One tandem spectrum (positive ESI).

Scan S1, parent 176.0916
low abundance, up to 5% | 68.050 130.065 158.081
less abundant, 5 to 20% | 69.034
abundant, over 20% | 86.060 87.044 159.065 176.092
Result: Fragments: 159.065 C7H11O4+, 87.044 C4H7O2+, 86.060 C4H8NO+, 69.034 C4H5O+. Likely formula C7H13NO4 ([M+H]+, ion C7H14NO4+). Class: Carboxylic acids and derivatives. Estimated probability 0.96. RT = 3.9 min.
Possible structures for C7H13NO4 [M+H]+ (probability): CC(OC(=O)CCCN)C(=O)O (in silico): 0.06; 3-(4-aminobutanoyloxy)propanoic acid, NCCCC(=O)OCCC(=O)O: 0.04; not listed: 0.90

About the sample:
Source: Homo sapiens
Material: vaginal fluid
Method: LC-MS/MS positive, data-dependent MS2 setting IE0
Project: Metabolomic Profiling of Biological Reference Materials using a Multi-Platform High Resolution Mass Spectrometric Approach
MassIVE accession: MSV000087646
